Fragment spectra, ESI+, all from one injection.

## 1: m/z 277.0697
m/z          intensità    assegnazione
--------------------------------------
121.0281     44           C7H5O2+
163.1476     16
203.0697     38           C12H11O3+ (C2H2O3 lost)
205.0853     14           C12H13O3+ (C2O3 lost)
217.0853     9
231.0645     85           C13H11O4+ (CH2O2 lost)
233.0801     28           C13H13O4+ (CO2 lost)
259.0593     100          C14H11O5+ (H2O lost)
260.0628     9
277.0691     19           C14H13O6+ precursor
ID: Composition C14H13O6+; not identified further. (p = 1.00). RT = 130 s

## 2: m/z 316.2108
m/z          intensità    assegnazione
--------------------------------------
62.0601      6            C2H8NO+
81.0696      5            C6H9+
84.0805      3
102.0911     100          C5H12NO+
103.0943     3
115.0386     4            C5H7O3+
123.1164     23           C9H15+
128.1066     4
184.1690     2
316.2107     44           C16H30NO5+ precursor
ID: Likely formula C16H29NO5 ([M+H]+, ion C16H30NO5+). Class: Fatty Acyls. (p = 0.92). RT = 131 s.
Possible structures for C16H29NO5 [M+H]+ (probability): 11% COC(=O)CCC(=O)OCCN1C(C)(C)CC(O)CC1(C)C | 3% CC1(C)CC(OC(=O)CCCC(=O)O)CC(C)(C)N1CCO (in silico) | 3% COC(=O)CCC(=O)OC1CC(C)(C)N(CCO)C(C)(C)C1 (in silico) | 83% other

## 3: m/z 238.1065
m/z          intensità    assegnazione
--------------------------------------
95.0489      21           C6H7O+
134.0597     21           C8H8NO+
135.0437     17           C8H7O2+
153.0541     15           C8H9O3+ (C4H7NO lost)
161.0592     20           C10H9O2+ (C2H7NO2 lost)
197.0804     23           C10H13O4+ (C2H3N lost)
198.1120     100
219.0645     30
221.0799     15           C12H13O4+ (NH3 lost)
238.1062     49           C12H16NO4+ precursor
ID: Composition C12H16NO4+; not identified further. (p = 0.98). RT = 131 s

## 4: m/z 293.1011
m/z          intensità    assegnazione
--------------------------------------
201.0904     9            C13H13O2+ (C2H4O4 lost)
211.0748     6            C14H11O2+ (CH6O4 lost)
213.0905     5            C14H13O2+ (CH4O4 lost)
229.0854     28           C14H13O3+ (CH2O2 + H2O lost)
231.1013     5            C14H15O3+ (CH2O3 lost)
239.0695     9            C15H11O3+ (3 H2O lost)
257.0801     100          C15H13O4+ (2 H2O lost)
258.0837     8
275.0907     30           C15H15O5+ (H2O lost)
293.1013     4            C15H17O6+ precursor
ID: Level 2: Altenuene | C15H16O6 | [M+H]+ | COc1cc(O)c2c(c1)C1=CC(O)C(O)CC1(C)OC2=O No standard was run, so an isomer is possible. Belongs to Benzopyrans. RT = 132 s

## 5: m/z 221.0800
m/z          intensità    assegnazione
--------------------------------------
58.0653      7
69.0334      27           C4H5O+
90.9764      15
111.0438     48           C6H7O2+
119.0489     7            C8H7O+
147.0437     9            C9H7O2+ (C3H6O2 lost)
175.0749     17           C11H11O2+ (CH2O2 lost)
193.0854     12           C11H13O3+ (CO lost)
203.0687     7
221.0799     100          C12H13O4+ precursor
ID: Composition C12H13O4+; not identified further. (p = 1.00). RT = 132 s

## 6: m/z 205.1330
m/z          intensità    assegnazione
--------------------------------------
84.0805      13           C5H10N+
136.1118     22           C9H14N+ (C3H3NO lost)
141.9777     3
170.0961     3
177.0898     4
187.1228     8            C12H15N2+ (H2O lost)
188.0336     16
188.1064     83           C12H14NO+ (NH3 lost)
189.1097     8
205.1332     100          C12H17N2O+ precursor
ID: Best ion formula, uncertain: C12H17N2O+. (p = 0.79). RT = 133 s

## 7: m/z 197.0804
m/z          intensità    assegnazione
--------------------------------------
81.0696      24           C6H9+
109.0644     27           C7H9O+ (C3H4O3 lost)
125.0229     26           C6H5O3+ (C4H8O lost)
125.0593     16           C7H9O2+ (C3H4O2 lost)
137.0593     69           C8H9O2+ (C2H4O2 lost)
139.0385     17           C7H7O3+ (C3H6O lost)
142.0494     21
153.0904     48           C9H13O2+ (CO2 lost)
181.0853     26
197.0803     100          C10H13O4+ precursor
ID: Composition C10H13O4+; not identified further. (p = 1.00). RT = 133 s

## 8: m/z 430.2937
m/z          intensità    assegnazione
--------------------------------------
161.1320     10           C12H17+
170.1170     28           C9H16NO2+
182.1170     22           C10H16NO2+
214.1067     100          C10H16NO4+
340.2258     12           C22H30NO2+ (C4H10O2 lost)
358.2366     14           C22H32NO3+ (C4H8O lost)
394.2726     18           C26H36NO2+ (2 H2O lost)
412.2830     77           C26H38NO3+ (H2O lost)
413.2865     15
430.2942     16           C26H40NO4+ precursor
ID: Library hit: CCC(C)c1c(O)c(C(=O)C2C3C(C)CC(C)CC3C=CC2C2(C)OC2C)c(O)n1C; C26H39NO4; [M+H]+. RT = 135 s

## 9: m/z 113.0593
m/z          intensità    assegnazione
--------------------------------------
67.0542      13           C5H7+ (CH2O2 lost)
68.0494      4
69.0334      68           C4H5O+ (C2H4O lost)
69.0698      4            C5H9+ (CO2 lost)
70.0286      7
71.0490      7            C4H7O+ (C2H2O lost)
72.9370      7
95.0489      7            C6H7O+ (H2O lost)
96.0805      10
113.0594     100          C6H9O2+ precursor
ID: Composition C6H9O2+; not identified further. May be an in-source fragment. (p = 1.00). RT = 135 s

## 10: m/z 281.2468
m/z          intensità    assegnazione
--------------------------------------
69.0698      95           C5H9+
81.0697      68           C6H9+
83.0853      100          C6H11+
95.0853      73           C7H11+
97.1009      97           C7H13+
109.1008     53           C8H13+
111.1166     45           C8H15+
245.2258     52           C18H29+ (2 H2O lost)
258.0911     47
263.2360     45           C18H31O+ (H2O lost)
ID: Composition C18H33O2+; not identified further. Class: Fatty Acyls. (p = 1.00). RT = 135 s

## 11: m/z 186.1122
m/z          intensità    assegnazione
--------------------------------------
57.0700      100          C4H9+
81.0697      18           C6H9+
85.0282      50           C4H5O2+
85.0646      11           C5H9O+
93.0697      8            C7H9+ (C2H7NO3 lost)
102.0547     85           C4H8NO2+ (C5H8O lost)
102.0911     94           C5H12NO+ (C4H4O2 lost)
121.1008     13
123.0801     8            C8H11O+ (CH5NO2 lost)
167.1062     8
ID: Composition C9H16NO3+; not identified further. (p = 0.99). RT = 136 s

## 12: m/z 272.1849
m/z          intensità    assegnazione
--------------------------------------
58.0653      87           C3H8N+
81.0697      7            C6H9+
84.0806      6            C5H10N+
95.0852      2
115.0387     5            C5H7O3+
123.1164     24           C9H15+
140.1430     8            C9H18N+
255.0643     2
258.0526     2
272.1849     100          C14H26NO4+ precursor
ID: Composition C14H26NO4+; not identified further. Class: Fatty Acyls. (p = 1.00). RT = 137 s

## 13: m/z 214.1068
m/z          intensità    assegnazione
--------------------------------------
57.0700      11           C4H9+
85.0646      7            C5H9O+
86.0962      11           C5H12N+
95.0489      5            C6H7O+
107.0489     6            C7H7O+
149.9399     6
151.0735     4
172.0963     100          C8H14NO3+ (C2H2O lost)
173.1000     5
214.1069     24           C10H16NO4+ precursor
ID: Composition C10H16NO4+; not identified further. (p = 1.00). RT = 138 s

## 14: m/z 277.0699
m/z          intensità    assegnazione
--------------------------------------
107.0852     10
121.0281     24           C7H5O2+
163.1475     17
203.0698     44           C12H11O3+ (C2H2O3 lost)
205.0854     14           C12H13O3+ (C2O3 lost)
217.0849     11
231.0647     100          C13H11O4+ (CH2O2 lost)
233.0802     26           C13H13O4+ (CO2 lost)
259.0594     84           C14H11O5+ (H2O lost)
277.0706     15           C14H13O6+ precursor
ID: Likely formula C14H12O6 ([M+H]+, ion C14H13O6+). (p = 0.95). RT = 141 s

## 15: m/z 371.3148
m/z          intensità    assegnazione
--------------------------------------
55.0544      18           C4H7+
57.0700      26           C4H9+
71.0854      32           C5H11+
89.0594      13
97.1009      8
101.0595     69           C5H9O2+
111.0437     59           C6H7O2+
129.0543     99           C6H9O3+
133.0855     8
147.0648     100          C6H11O4+
ID: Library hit: Di(2-ethylhexyl) adipate; C22H42O4; [M+H]+; C(CCC(=O)OCC(CC)CCCC)CC(=O)OCC(CC)CCCC. No standard was run, so an isomer is possible. Class: Lipids and lipid-like molecules > Fatty Acyls. RT = 141 s

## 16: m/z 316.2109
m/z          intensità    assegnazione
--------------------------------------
62.0601      6            C2H8NO+
81.0697      7            C6H9+
84.0806      3
102.0911     100          C5H12NO+
103.0944     3
115.0387     5            C5H7O3+
123.1165     23           C9H15+
128.1066     4
216.1223     2
316.2108     46           C16H30NO5+ precursor
ID: Likely formula C16H29NO5 ([M+H]+, ion C16H30NO5+). Class: Fatty Acyls. (p = 0.91). RT = 142 s.
Possible structures for C16H29NO5 [M+H]+ (probability): 11% COC(=O)CCC(=O)OCCN1C(C)(C)CC(O)CC1(C)C | 3% CC1(C)CC(OC(=O)CCCC(=O)O)CC(C)(C)N1CCO (in silico) | 3% COC(=O)CCC(=O)OC1CC(C)(C)N(CCO)C(C)(C)C1 (in silico) | 83% other

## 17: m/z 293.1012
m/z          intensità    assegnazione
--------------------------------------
201.0905     7            C13H13O2+ (C2H4O4 lost)
211.0751     5            C14H11O2+ (CH6O4 lost)
213.0907     5            C14H13O2+ (CH4O4 lost)
229.0854     23           C14H13O3+ (CH2O2 + H2O lost)
231.1009     4            C14H15O3+ (CH2O3 lost)
239.0694     7            C15H11O3+ (3 H2O lost)
257.0802     100          C15H13O4+ (2 H2O lost)
258.0836     9
275.0907     30           C15H15O5+ (H2O lost)
293.1007     4            C15H17O6+ precursor
ID: Neutral formula C15H16O6 ([M+H]+); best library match Altenuene, SMILES c12c(O)cc(OC)cc1C1=CC(O)C(O)CC1(C)OC2=O. Class: Organoheterocyclic compounds > Benzopyrans. RT = 142 s

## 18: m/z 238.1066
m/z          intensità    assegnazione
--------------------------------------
95.0489      9            C6H7O+
137.0594     10           C8H9O2+
153.0543     11           C8H9O3+ (C4H7NO lost)
177.0542     43           C10H9O3+ (C2H7NO lost)
193.0492     12           C10H9O4+ (C2H7N lost)
197.0806     24           C10H13O4+ (C2H3N lost)
198.1120     100
219.0647     9
221.0799     14           C12H13O4+ (NH3 lost)
238.1068     18           C12H16NO4+ precursor
ID: Composition C12H16NO4+; not identified further. (p = 0.94). RT = 142 s

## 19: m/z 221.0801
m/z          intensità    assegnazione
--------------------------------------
58.0653      7
69.0334      27           C4H5O+
90.9764      15
111.0437     43           C6H7O2+
147.0436     9            C9H7O2+ (C3H6O2 lost)
175.0746     16           C11H11O2+ (CH2O2 lost)
193.0854     10           C11H13O3+ (CO lost)
203.0681     8
204.0113     8
221.0798     100          C12H13O4+ precursor
ID: Composition C12H13O4+; not identified further. (p = 1.00). RT = 142 s

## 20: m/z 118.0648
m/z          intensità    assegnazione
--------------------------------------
53.0388      8            C4H5+ (C4H3N lost)
59.0731      3
65.0385      4            C5H5+ (C3H3N lost)
72.0807      9
91.0540      100          C7H7+ (HCN lost)
95.0489      20
100.1117     3
105.0444     3
115.0540     2
118.0648     56           C8H8N+ precursor
ID: Composition C8H8N+; not identified further. (p = 1.00). RT = 144 s

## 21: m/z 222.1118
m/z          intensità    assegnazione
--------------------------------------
58.0652      30
69.0334      39           C4H5O+
111.0437     71           C6H7O2+
119.0489     31           C8H7O+
147.0437     45           C9H7O2+ (C3H9NO lost)
178.1221     34           C11H16NO+ (CO2 lost)
181.0852     42           C10H13O3+ (C2H3N lost)
205.0848     34           C12H13O3+ (NH3 lost)
205.1335     44
222.1113     100          C12H16NO3+ precursor
ID: Composition C12H16NO3+; not identified further. (p = 1.00). RT = 144 s

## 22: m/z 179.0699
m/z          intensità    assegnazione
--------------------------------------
56.9649      10
91.0540      12           C7H7+ (C3H4O3 lost)
95.0489      90           C6H7O+ (C4H4O2 lost)
105.0696     47           C8H9+ (C2H2O3 lost)
119.0488     35           C8H7O+ (C2H4O2 lost)
133.0645     55           C9H9O+ (CH2O2 lost)
137.0594     17           C8H9O2+ (C2H2O lost)
151.0749     12           C9H11O2+ (CO lost)
161.0592     100          C10H9O2+ (H2O lost)
179.0698     96           C10H11O3+ precursor
ID: Likely formula C10H10O3 ([M+H]+, ion C10H11O3+). (p = 0.86). RT = 145 s

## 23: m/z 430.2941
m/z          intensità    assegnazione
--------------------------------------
161.1323     11           C12H17+
170.1172     30           C9H16NO2+
182.1172     27           C10H16NO2+
214.1068     100          C10H16NO4+
215.1103     8
340.2257     13           C22H30NO2+ (C4H10O2 lost)
358.2360     9            C22H32NO3+ (C4H8O lost)
394.2724     12           C26H36NO2+ (2 H2O lost)
412.2830     60           C26H38NO3+ (H2O lost)
413.2876     10
ID: Level 2: C26H39NO4 | [M+H]+ | CCC(C)c1c(O)c(C(=O)C2C3C(C)CC(C)CC3C=CC2C2(C)OC2C)c(O)n1C No standard was run, so an isomer is possible. RT = 145 s

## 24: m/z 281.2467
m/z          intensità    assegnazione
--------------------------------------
69.0698      100          C5H9+
81.0697      59           C6H9+
83.0853      91           C6H11+
95.0853      72           C7H11+
97.1009      95           C7H13+
109.1010     47           C8H13+
111.1165     42           C8H15+
245.2259     61           C18H29+ (2 H2O lost)
258.0911     58
263.2361     48           C18H31O+ (H2O lost)
ID: Composition C18H33O2+; not identified further. Class: Fatty Acyls. (p = 1.00). RT = 145 s

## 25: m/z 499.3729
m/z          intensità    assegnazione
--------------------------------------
81.0696      5            C6H9+
84.0807      8            C5H10N+
102.0911     73           C5H12NO+
116.1067     100          C6H14NO+
123.1165     21           C9H15+
142.1221     6            C8H16NO+
184.1689     5            C11H22NO+
302.1952     9            C15H28NO5+
316.2107     4            C16H30NO5+
499.3723     70           C27H51N2O6+ precursor
ID: Likely formula C27H50N2O6 ([M+H]+, ion C27H51N2O6+). (p = 0.97). RT = 147 s

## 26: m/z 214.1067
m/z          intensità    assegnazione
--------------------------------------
57.0700      11           C4H9+
85.0645      6            C5H9O+
86.0961      10           C5H12N+
149.9400     5
151.0725     5
153.0543     3
172.0963     100          C8H14NO3+ (C2H2O lost)
173.0998     4
196.0961     4
214.1068     24           C10H16NO4+ precursor
ID: Composition C10H16NO4+; not identified further. (p = 1.00). RT = 149 s

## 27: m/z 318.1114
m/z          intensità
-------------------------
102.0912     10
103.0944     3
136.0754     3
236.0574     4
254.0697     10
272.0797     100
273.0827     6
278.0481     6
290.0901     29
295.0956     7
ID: Unknown. RT = 150 s

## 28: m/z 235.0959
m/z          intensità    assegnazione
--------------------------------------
161.0956     19           C11H13O+ (C2H2O3 lost)
174.0670     9
175.0748     32           C11H11O2+ (C2H4O2 lost)
185.0590     17           C12H9O2+ (CH6O2 lost)
189.0903     39           C12H13O2+ (CH2O2 lost)
191.0697     50           C11H11O3+ (C2H4O lost)
207.0641     11           C11H11O4+ (C2H4 lost)
217.0849     97           C13H13O3+ (H2O lost)
218.0887     7
235.0952     100          C13H15O4+ precursor
ID: Likely formula C13H14O4 ([M+H]+, ion C13H15O4+). (p = 0.83). RT = 150 s

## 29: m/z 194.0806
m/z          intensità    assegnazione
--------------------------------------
81.0697      34           C6H9+
105.0696     8            C8H9+ (C2H3NO3 lost)
109.0645     39           C7H9O+ (C3H3NO2 lost)
113.9634     6
123.0436     6            C7H7O2+ (C3H5NO lost)
133.0645     12           C9H9O+ (CH3NO2 lost)
137.0593     100          C8H9O2+ (C2H3NO lost)
151.0749     13           C9H11O2+ (HNCO lost)
178.0857     17
179.0699     7
ID: Composition C10H12NO3+; not identified further. (p = 0.96). RT = 150 s

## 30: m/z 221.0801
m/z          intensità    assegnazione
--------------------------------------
69.0334      29           C4H5O+
80.0259      14           C5H4O+•
90.9764      13
111.0437     46           C6H7O2+
123.1164     7
151.0748     18           C9H11O2+ (C3H2O2 lost)
175.0748     16           C11H11O2+ (CH2O2 lost)
193.0854     13           C11H13O3+ (CO lost)
203.0685     8
221.0799     100          C12H13O4+ precursor
ID: Composition C12H13O4+; not identified further. (p = 0.99). RT = 153 s

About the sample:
MS platform: Q Exactive
Study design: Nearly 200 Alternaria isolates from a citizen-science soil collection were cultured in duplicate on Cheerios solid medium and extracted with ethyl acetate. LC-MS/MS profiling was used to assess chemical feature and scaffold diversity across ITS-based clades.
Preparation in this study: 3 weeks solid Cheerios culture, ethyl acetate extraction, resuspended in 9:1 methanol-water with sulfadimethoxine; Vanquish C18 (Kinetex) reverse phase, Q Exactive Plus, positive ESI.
Sample metadata: run type: medium control; material: fungal culture extract; extract: ethyl acetate; time: 3 weeks; method: C18 reverse phase, positive ESI, Q Exactive
Dataset: Chemical and Genetic Fungal Diversity
